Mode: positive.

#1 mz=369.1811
strong (>30%): 369.181 [C21H25N2O4+ (precursor)]
medium (5-30%): 144.081 [C10H10N+] 185.108 [C12H13N2+] 224.107 [C15H14NO+] 236.107 [C16H14NO+] 278.117 [C18H16NO2+] 284.128 [C17H18NO3+] 296.128 [C18H18NO3+] 307.144 [C19H19N2O2+] 322.144 [C20H20NO3+] 325.155 [C19H21N2O3+] 340.154 [C20H22NO4+] 351.170 [C21H23N2O3+]
weak (<5%): 208.112 [C15H14N+] 231.054 [C12H9NO4+•] 246.113 [C14H16NO3+] 266.117 [C17H16NO2+] 291.057 308.127 [C19H18NO3+] 309.158 320.129 [C20H18NO3+] 321.159 [C20H21N2O2+]
Annotation: The ion is C21H25N2O4+. Confidence 0.99. Observed at 1.5 min.

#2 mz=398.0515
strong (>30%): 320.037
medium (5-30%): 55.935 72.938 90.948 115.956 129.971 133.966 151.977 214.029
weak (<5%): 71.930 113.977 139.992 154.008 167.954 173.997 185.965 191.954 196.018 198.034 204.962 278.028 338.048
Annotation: Unknown. Observed at 1.9 min.

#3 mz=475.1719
strong (>30%): 218.082 [C12H12NO3+] 220.097 [C12H14NO3+] 475.171 [C23H27N2O9+ (precursor)]
medium (5-30%): 153.055 [C8H9O3+] 189.079 [C11H11NO2+•] 192.066 [C10H10NO3+] 192.103 [C11H14NO2+] 206.081 [C11H12NO3+] 216.090 247.109 [C13H15N2O3+] 369.144 [C20H21N2O5+] 457.162 [C23H25N2O8+]
weak (<5%): 122.060 [C7H8NO+] 164.071 [C9H10NO2+] 175.062 176.071 [C10H10NO2+] 224.092 [C11H14NO4+] 238.071 [C11H12NO5+] 379.127 397.140 [C21H21N2O6+] 429.167 [C22H25N2O7+] 439.151 [C23H23N2O7+]
Annotation: Ion C23H27N2O9+, likely [M+H]+ of C23H26N2O9; structure open. Confidence 0.93. Observed at 1.8 min.

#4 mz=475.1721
strong (>30%): 192.066 [C10H10NO3+] 218.082 [C12H12NO3+] 220.097 [C12H14NO3+] 247.108 [C13H15N2O3+] 429.166 [C22H25N2O7+] 457.161 [C23H25N2O8+] 475.169 [C23H27N2O9+ (precursor)]
medium (5-30%): 160.076 [C10H10NO+] 181.050 [C9H9O4+] 189.079 190.087 [C11H12NO2+] 192.102 [C11H14NO2+] 195.065 [C10H11O4+] 206.082 [C11H12NO3+] 216.089 [C9H14NO5+] 219.113 [C12H15N2O2+] 245.092 [C13H13N2O3+] 263.104 [C13H15N2O4+] 369.146 [C20H21N2O5+] 397.140 [C21H21N2O6+] 447.178 [C22H27N2O8+] 461.154
Annotation: Ion C23H27N2O9+, likely [M+H]+ of C23H26N2O9; structure open. Confidence 0.92. Observed at 1.9 min.

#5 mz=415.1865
strong (>30%): 415.187 [C22H27N2O6+ (precursor)]
medium (5-30%): 200.095 [C12H12N2O+•] 215.118 [C13H15N2O+] 227.118 [C14H15N2O+] 254.118 [C16H16NO2+] 294.114 [C18H16NO3+] 296.127 [C15H20O6+•] 308.127 [C16H20O6+•] 310.168 314.140 [C18H20NO4+] 341.125 [C19H19NO5+•] 397.177 [C22H25N2O5+] 398.185 [C22H26N2O5+•]
weak (<5%): 174.092 [C11H12NO+] 186.092 [C12H12NO+] 190.086 [C11H12NO2+] 214.111 [C13H14N2O+•] 295.120 309.159 337.157 [C20H21N2O3+] 352.154 [C21H22NO4+] 380.174 [C22H24N2O4+•]
Annotation: Ion C22H27N2O6+, likely [M+H]+ of C22H26N2O6; structure open. Confidence 0.92. Observed at 1.6 min.

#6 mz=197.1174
strong (>30%): 107.086 [C8H11+] 133.101 [C10H13+] 135.117 [C10H15+] 161.096 [C11H13O+] 179.107 [C11H15O2+] 197.117 [C11H17O3+ (precursor)]
medium (5-30%): 93.071 [C7H9+] 105.070 [C8H9+] 134.956 150.952 151.111 [C10H15O+] 152.966
weak (<5%): 61.011 72.938 79.022 81.070 [C6H9+] 91.055 [C7H7+] 119.086 [C9H11+] 119.925 121.065 [C8H9O+] 137.096 [C9H13O+] 178.945
Annotation: C11H16O3, seen as [M+H]+. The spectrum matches Loliolide, CC1(C)CC(O)CC2(C)OC(=O)C=C12 (MSI level 2). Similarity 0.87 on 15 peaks. Observed at 1.7 min.

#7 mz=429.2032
strong (>30%): 138.091 [C8H12NO+] 204.102 [C12H14NO2+] 429.203 [C23H29N2O6+ (precursor)]
medium (5-30%): 173.083 [C11H11NO+•] 296.128 [C18H18NO3+] 356.150 [C20H22NO5+] 369.182 [C21H25N2O4+] 411.194 [C23H27N2O5+]
weak (<5%): 110.060 160.076 189.079 216.102 218.082 [C12H12NO3+] 218.118 [C13H16NO2+] 226.108 [C11H16NO4+] 245.128 284.128 [C17H18NO3+] 341.186 [C20H25N2O3+] 344.149 368.148 382.166 [C22H24NO5+] 385.176 [C21H25N2O5+]
Annotation: Ion C23H29N2O6+, likely [M+H]+ of C23H28N2O6; structure open. Confidence 0.98. Observed at 1.7 min.
Ranked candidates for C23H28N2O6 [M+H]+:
  0.13 COC(=O)C1(O)CC2(C(C)=O)CCCN3CCc4c(n1c1cc(OC)c(OC)cc41)C32 (in silico)
  0.87 not listed

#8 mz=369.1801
strong (>30%): 369.182 [C21H25N2O4+ (precursor)]
medium (5-30%): 122.060 130.065 [C9H8N+] 138.091 [C8H12NO+] 144.081 [C10H10N+] 180.102 [C10H14NO2+] 206.096 220.112 [C16H14N+] 234.128 [C17H16N+] 236.071 [C15H10NO2+] 248.107 [C17H14NO+] 262.123 [C18H16NO+] 280.134 [C18H18NO2+] 290.118 [C19H16NO2+] 294.150 [C19H20NO2+] 322.145 [C20H20NO3+]
weak (<5%): 194.060 [C13H8NO+] 205.088 208.096 226.108 244.114 [C18H14N+] 247.099 [C14H15O4+]
Annotation: [M+H]+ of C21H24N2O4; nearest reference CC=C1C[N+](C)([O-])C2Cc3c([nH]c4ccccc34)C(=O)CC1C2C(=O)OC, or a close isomer. Observed at 1.6 min.

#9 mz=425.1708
strong (>30%): 425.171 [C23H25N2O6+ (precursor)]
medium (5-30%): 293.128 [C18H17N2O2+] 351.134 [C20H19N2O4+] 365.149 [C21H21N2O4+] 379.130 [C21H19N2O5+]
weak (<5%): 279.113 [C17H15N2O2+] 296.116 305.095 305.130 [C19H17N2O2+] 309.124 [C18H17N2O3+] 321.122 323.140 [C19H19N2O3+] 324.147 333.124 [C20H17N2O3+] 350.126 380.136 410.147
Annotation: The ion is C23H25N2O6+. Confidence 0.98. Observed at 1.7 min.

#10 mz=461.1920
strong (>30%): 461.193 [C23H29N2O8+ (precursor)]
medium (5-30%): 138.091 [C8H12NO+] 192.066 [C10H10NO3+] 192.102 [C11H14NO2+] 218.082 [C12H12NO3+] 220.097 [C12H14NO3+] 261.123 [C14H17N2O3+] 273.088 [C14H13N2O4+] 383.161 [C21H23N2O5+] 401.171 [C21H25N2O6+] 443.141 443.184 [C23H27N2O7+] 444.190
weak (<5%): 160.077 [C10H10NO+] 188.071 [C11H10NO2+] 189.079 [C11H11NO2+•] 190.086 [C11H12NO2+] 204.067 [C11H10NO3+] 206.081 [C11H12NO3+] 232.098 [C13H14NO3+] 245.093 [C13H13N2O3+] 273.121
Annotation: Ion C23H29N2O8+, likely [M+H]+ of C23H28N2O8; structure open. Confidence 0.91. Observed at 1.7 min.

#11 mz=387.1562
strong (>30%): 109.066 [C7H9O+] 369.145 [C20H21N2O5+] 387.156 [C20H23N2O6+ (precursor)]
medium (5-30%): 81.071 [C6H9+] 124.076 [C7H10NO+] 137.060 [C8H9O2+] 160.076 [C10H10NO+] 162.092 [C10H12NO+] 166.087 [C9H12NO2+] 176.071 [C10H10NO2+] 184.098 [C9H14NO3+] 188.071 [C11H10NO2+] 190.087 [C11H12NO2+] 215.083 [C12H11N2O2+] 217.098 [C12H13N2O2+] 231.078 [C12H11N2O3+] 243.077 [C13H11N2O3+] 297.125 [C17H17N2O3+] 327.135 [C18H19N2O4+] 341.151 [C19H21N2O4+] 351.135 [C20H19N2O4+] 369.183
Annotation: Ion C20H23N2O6+, likely [M+H]+ of C20H22N2O6; structure open. Confidence 0.80. Observed at 1.8 min.

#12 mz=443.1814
strong (>30%): 443.182 [C23H27N2O7+ (precursor)]
medium (5-30%): 218.081 [C12H12NO3+] 369.144 [C20H21N2O5+] 383.160 [C21H23N2O5+]
weak (<5%): 159.079 175.062 [C7H11O5+] 188.071 [C11H10NO2+] 190.086 [C11H12NO2+] 204.065 [C11H10NO3+] 215.082 229.098 [C13H13N2O2+] 295.143 311.139 [C18H19N2O3+] 313.156 [C18H21N2O3+] 323.139 [C19H19N2O3+] 325.117 339.133 341.149 351.134 [C20H19N2O4+] 413.136 [C21H21N2O7+] 425.176 428.158
Annotation: Ion C23H27N2O7+, likely [M+H]+ of C23H26N2O7; structure open. Confidence 0.94. Observed at 1.6 min.
Ranked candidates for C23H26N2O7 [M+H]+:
  0.08 COC(=O)C12CCC34CC(=O)C5CN(C(=O)CC3O)C4C51c1ccc(OC)c(OC)c1N2
  0.04 CCC12CC(O)(C(=O)OC)C3=Nc4cc(OC)c(OC)cc4C34CCN(C(=O)C3OC31)C42 (in silico)
  0.88 not listed

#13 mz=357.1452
strong (>30%): 124.076 [C7H10NO+] 160.076 [C10H10NO+] 339.135 [C19H19N2O4+] 357.145 [C19H21N2O5+ (precursor)]
medium (5-30%): 122.061 [C7H8NO+] 156.081 [C11H10N+] 158.061 [C10H8NO+] 170.061 [C11H8NO+] 188.072 [C11H10NO2+] 265.134 [C17H17N2O+] 293.131 [C18H17N2O2+] 295.145 [C18H19N2O2+] 297.123 [C17H17N2O3+] 311.139 [C18H19N2O3+] 321.123 [C19H17N2O3+] 339.172
weak (<5%): 144.081 [C10H10N+] 166.087 [C9H12NO2+] 170.082 [C8H12NO3+] 214.087 229.135 [C14H17N2O+] 267.150 [C17H19N2O+]
Annotation: The ion is C19H21N2O5+. Possibly formed in the source. Confidence 0.97. Observed at 1.8 min.

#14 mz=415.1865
strong (>30%): 398.184 [C22H26N2O5+•] 415.187 [C22H27N2O6+ (precursor)]
medium (5-30%): 190.087 [C11H12NO2+] 254.117 [C16H16NO2+] 294.113 [C18H16NO3+] 295.146 [C18H19N2O2+] 296.127 [C15H20O6+•] 296.153 314.139 [C18H20NO4+] 397.177 [C22H25N2O5+]
weak (<5%): 215.118 [C13H15N2O+] 226.108 [C11H16NO4+] 227.118 [C14H15N2O+] 265.134 [C17H17N2O+] 308.128 [C19H18NO3+] 312.124 [C18H18NO4+] 326.138 [C19H20NO4+] 337.157 [C20H21N2O3+] 339.171 [C20H23N2O3+] 341.126 [C19H19NO5+•] 352.154 [C21H22NO4+] 355.165 [C20H23N2O4+]
Annotation: Ion C22H27N2O6+, likely [M+H]+ of C22H26N2O6; structure open. Confidence 0.96. Observed at 1.5 min.
Ranked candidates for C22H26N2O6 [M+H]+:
  0.08 COC(=O)C1(O)CC23CCC[N+]4([O-])CCC5(c6ccc7c(c6NC15CC2)OCO7)C34
  0.05 COC(=O)C1(O)CC2(C(C)=O)CCC[N+]3([O-])CCc4c(n1c1cc(OC)ccc41)C23 (in silico)
  0.87 not listed

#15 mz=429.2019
strong (>30%): 411.192 [C23H27N2O5+] 429.203 [C23H29N2O6+ (precursor)]
medium (5-30%): 204.102 [C12H14NO2+] 338.138 [C20H20NO4+] 356.149 [C20H22NO5+] 368.149 [C21H22NO5+] 382.165 [C22H24NO5+]
weak (<5%): 173.084 226.108 245.130 [C14H17N2O2+] 282.112 284.128 [C17H18NO3+] 296.129 [C18H18NO3+] 308.129 [C19H18NO3+] 310.143 324.123 [C19H18NO4+] 326.139 [C19H20NO4+] 344.150 [C19H22NO5+] 367.167 [C21H23N2O4+] 369.181 [C21H25N2O4+] 385.177 [C21H25N2O5+] 400.181
Annotation: Ion C23H29N2O6+, likely [M+H]+ of C23H28N2O6; structure open. Confidence 0.93. Observed at 1.7 min.

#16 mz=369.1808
strong (>30%): 262.123 [C18H16NO+] 369.181 [C21H25N2O4+ (precursor)]
medium (5-30%): 130.065 [C9H8N+ indolylmethyl (quinolinium)] 180.102 [C10H14NO2+] 220.112 [C16H14N+] 234.128 [C17H16N+] 236.071 [C15H10NO2+] 244.113 [C18H14N+] 248.107 [C17H14NO+] 280.134 [C18H18NO2+] 290.118 [C19H16NO2+] 294.150 [C19H20NO2+] 304.133 [C20H18NO2+] 322.144 [C20H20NO3+]
weak (<5%): 194.060 [C13H8NO+] 205.089 206.097 218.097 [C16H12N+] 219.104 226.087 [C14H12NO2+] 247.099 [C14H15O4+] 272.107 [C19H14NO+]
Annotation: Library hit: CC=C1C[N+](C)([O-])C2Cc3c([nH]c4ccccc34)C(=O)CC1C2C(=O)OC; C21H24N2O4; [M+H]+. Observed at 1.6 min.

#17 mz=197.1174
strong (>30%): 107.086 [C8H11+] 133.101 [C10H13+] 135.117 [C10H15+] 179.107 [C11H15O2+] 197.117 [C11H17O3+ (precursor)]
medium (5-30%): 91.055 [C7H7+] 93.071 [C7H9+] 105.070 [C8H9+] 151.112 [C10H15O+] 161.096 [C11H13O+]
weak (<5%): 95.050 [C6H7O+] 109.065 [C7H9O+] 109.102 [C8H13+] 119.086 [C9H11+] 121.065 [C8H9O+] 137.096 [C9H13O+]
Annotation: Putatively Loliolide (C11H16O3, [M+H]+): C12(C)CC(O)CC(C)(C)C1=CC(=O)O2. Observed at 1.7 min.

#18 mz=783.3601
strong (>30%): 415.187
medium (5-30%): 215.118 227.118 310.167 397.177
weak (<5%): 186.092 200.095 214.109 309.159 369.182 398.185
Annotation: Not annotated. Observed at 1.5 min.

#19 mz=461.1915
strong (>30%): 218.081 [C12H12NO3+] 261.123 [C14H17N2O3+] 461.193 [C23H29N2O8+ (precursor)]
medium (5-30%): 219.090 [C12H13NO3+•] 220.097 [C12H14NO3+] 383.162 [C21H23N2O5+] 415.150 [C21H23N2O7+] 443.192
weak (<5%): 138.092 [C8H12NO+] 180.102 [C10H14NO2+] 189.079 190.087 [C11H12NO2+] 192.066 [C10H10NO3+] 197.105 208.097 [C11H14NO3+] 232.099 [C13H14NO3+] 247.108 [C13H15N2O3+] 259.109 [C14H15N2O3+] 261.150 [C16H21O3+] 273.124 [C15H17N2O3+] 401.173 444.188
Annotation: Ion C23H29N2O8+, likely [M+H]+ of C23H28N2O8; structure open. Confidence 0.92. Observed at 1.7 min.

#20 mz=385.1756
strong (>30%): 385.176 [C21H25N2O5+ (precursor)]
medium (5-30%): 264.102 [C17H14NO2+] 266.117 [C17H16NO2+] 278.118 [C18H16NO2+] 284.127 296.127 322.145 [C20H20NO3+] 367.166 [C21H23N2O4+]
weak (<5%): 224.107 [C15H14NO+] 236.108 [C16H14NO+] 265.110 [C17H15NO2+•] 266.142 [C17H18N2O+•] 282.112 [C17H16NO3+] 293.105 [C18H15NO3+•] 294.112 [C18H16NO3+] 308.126 311.115 [C18H17NO4+•] 321.161 [C20H21N2O2+] 324.123 [C19H18NO4+] 350.163 [C21H22N2O3+•] 356.149 [C20H22NO5+] 368.173 [C21H24N2O4+•]
Annotation: Ion C21H25N2O5+, likely [M+H]+ of C21H24N2O5; structure open. Confidence 0.96. Observed at 1.5 min.

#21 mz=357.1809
strong (>30%): 357.181 [C20H25N2O4+ (precursor)]
medium (5-30%): 124.112 [C8H14N+] 253.170 [C17H21N2+] 281.165 [C18H21N2O+]
weak (<5%): 97.065 121.119 124.076 [C7H10NO+] 144.081 [C10H10N+] 170.096 184.098 184.113 188.073 198.128 199.087 206.081 279.148 311.138 [C18H19N2O3+] 314.140 339.135 339.172 [C20H23N2O3+]
Annotation: Ion C20H25N2O4+, likely [M+H]+ of C20H24N2O4; structure open. Confidence 0.77. Observed at 1.6 min.

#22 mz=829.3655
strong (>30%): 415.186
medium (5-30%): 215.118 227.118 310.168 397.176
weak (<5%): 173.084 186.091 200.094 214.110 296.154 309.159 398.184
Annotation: Unknown. Observed at 1.5 min.

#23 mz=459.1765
strong (>30%): 220.097 [C12H14NO3+] 247.108 [C13H15N2O3+] 285.124 [C16H17N2O3+] 441.167 [C23H25N2O7+] 459.175 [C23H27N2O8+ (precursor)]
medium (5-30%): 163.039 [C9H7O3+] 189.079 192.066 [C10H10NO3+] 192.104 [C11H14NO2+] 206.082 [C11H12NO3+] 216.089 218.082 [C12H12NO3+] 226.108 [C11H16NO4+] 229.099 [C13H13N2O2+] 242.105 [C11H16NO5+] 248.092 [C13H14NO4+] 289.119 [C15H17N2O4+] 290.102 [C15H16NO5+] 339.133 341.149 355.165 [C20H23N2O4+] 381.147 [C21H21N2O5+]
Annotation: Ion C23H27N2O8+, likely [M+H]+ of C23H26N2O8; structure open. Confidence 0.96. Observed at 1.9 min.

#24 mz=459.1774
strong (>30%): 218.082 [C12H12NO3+] 285.124 [C16H17N2O3+] 459.176 [C23H27N2O8+ (precursor)]
medium (5-30%): 109.065 [C7H9O+] 124.076 [C7H10NO+] 137.060 [C8H9O2+] 176.071 [C10H10NO2+] 189.079 [C11H11NO2+•] 190.087 [C11H12NO2+] 192.066 [C10H10NO3+] 192.102 [C11H14NO2+] 197.081 [C10H13O4+] 204.103 [C12H14NO2+] 206.082 [C11H12NO3+] 217.099 [C12H13N2O2+] 220.098 [C12H14NO3+] 240.087 [C11H14NO5+] 242.104 [C11H16NO5+] 245.093 [C13H13N2O3+] 397.176 [C22H25N2O5+] 399.156 [C21H23N2O6+] 441.169 [C23H25N2O7+]
Annotation: Ion C23H27N2O8+, likely [M+H]+ of C23H26N2O8; structure open. Confidence 0.95. Observed at 1.8 min.

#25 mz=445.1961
strong (>30%): 445.197 [C23H29N2O7+ (precursor)]
medium (5-30%): 216.103 [C13H14NO2+] 245.127 257.127 [C12H19NO5+•] 326.163 [C16H24NO6+] 341.185 369.181 [C21H25N2O4+] 427.187 [C23H27N2O6+]
weak (<5%): 121.032 138.091 [C8H12NO+] 152.107 [C9H14NO+] 188.071 [C11H10NO2+] 203.095 [C12H13NO2+•] 204.103 [C12H14NO2+] 220.097 [C12H14NO3+] 244.121 [C11H18NO5+] 284.130 [C17H18NO3+] 295.144 325.155 [C19H21N2O3+] 327.170 [C19H23N2O3+] 428.195 [C23H28N2O6+•]
Annotation: The ion is C23H29N2O7+. Confidence 0.90. Observed at 1.5 min.

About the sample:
Organism or sample type: Tabernaemontana coffeoides
Mass spectrometer: Q Exactive
Preparation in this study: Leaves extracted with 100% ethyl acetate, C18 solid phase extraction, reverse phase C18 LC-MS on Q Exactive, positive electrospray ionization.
Extract: ethyl acetate (100%)
Material: leaves
Method: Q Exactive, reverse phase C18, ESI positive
Dataset: sdiv ecometabolomics toydataset
